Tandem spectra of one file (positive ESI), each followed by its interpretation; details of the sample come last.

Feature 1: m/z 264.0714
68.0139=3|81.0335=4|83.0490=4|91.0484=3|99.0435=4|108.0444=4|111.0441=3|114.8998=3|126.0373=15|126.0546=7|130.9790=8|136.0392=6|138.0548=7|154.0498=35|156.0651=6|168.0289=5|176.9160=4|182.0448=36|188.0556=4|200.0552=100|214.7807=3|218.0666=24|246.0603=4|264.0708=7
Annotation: C9H14NO8+; most likely C9H13NO8 as [M+H]+. No structure assigned. Likely class: Carboxylic acids and derivatives. Confidence 0.96. Retention 115 s.
Peak formulas, by exact mass: 264.0708 C9H14NO8+ (precursor) | 246.0603 C9H12NO7+ loss of H2O | 218.0666 C8H12NO6+ loss of CH2O2 | 200.0552 C8H10NO5+ loss of CH2O2 + H2O | 188.0556 C7H10NO5+ loss of C2H4O3 | 182.0448 C8H8NO4+ loss of CH6O4 | 168.0289 C7H6NO4+ loss of C2H8O4 | 156.0651 C7H10NO3+ loss of C2H4O5 | 154.0498 C7H8NO3+ loss of C2H6O5 | 138.0548 C7H8NO2+ loss of C2H6O6 | 136.0392 C7H6NO2+ loss of C2H8O6 | 126.0546 C6H8NO2+ loss of C3H6O6 | 108.0444 C6H6NO+ loss of C3H8O7 | 99.0435 C5H7O2+ loss of C4H7NO6 | 81.0335 C5H5O+ loss of C4H9NO7

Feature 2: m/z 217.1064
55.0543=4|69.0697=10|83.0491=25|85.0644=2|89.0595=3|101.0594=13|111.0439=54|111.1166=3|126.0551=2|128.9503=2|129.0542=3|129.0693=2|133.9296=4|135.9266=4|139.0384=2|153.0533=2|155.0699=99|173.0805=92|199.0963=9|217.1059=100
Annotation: Composition C10H17O5+; not identified further. Confidence 0.99. Retention 121 s.
Peak formulas, by exact mass: 217.1059 C10H17O5+ (precursor) | 199.0963 C10H15O4+ loss of H2O | 173.0805 C8H13O4+ loss of C2H4O | 155.0699 C8H11O3+ loss of C2H6O2 | 111.0439 C6H7O2+ loss of C4H10O3 | 101.0594 C5H9O2+ loss of C5H8O3 | 83.0491 C5H7O+ loss of C5H10O4 | 69.0697 C5H9+ loss of C5H8O5

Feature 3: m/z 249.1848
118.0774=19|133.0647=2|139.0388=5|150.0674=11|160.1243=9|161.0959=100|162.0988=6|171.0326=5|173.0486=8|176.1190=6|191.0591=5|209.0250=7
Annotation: Composition C16H25O2+; not identified further. May be an in-source fragment. Confidence 0.98. Retention 123 s.
Peak formulas, by exact mass: 161.0959 C11H13O+ loss of C5H12O | 150.0674 C9H10O2+• | 118.0774 C9H10+•

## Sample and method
Organisms in the study include: Bacteria, Fungi
Acquired on: Q Exactive Plus
Study design: Thirty wood species were naturally inoculated, wetted and held at high humidity to study how wood extractive chemistry relates to microbial growth. Wood shavings and surface swab extracts were profiled by reverse phase LC-MS/MS.
Extract: 50% methanol soak
Method: reverse phase LC-MS/MS, Q Exactive Plus
Material: wood shavings extract
Study: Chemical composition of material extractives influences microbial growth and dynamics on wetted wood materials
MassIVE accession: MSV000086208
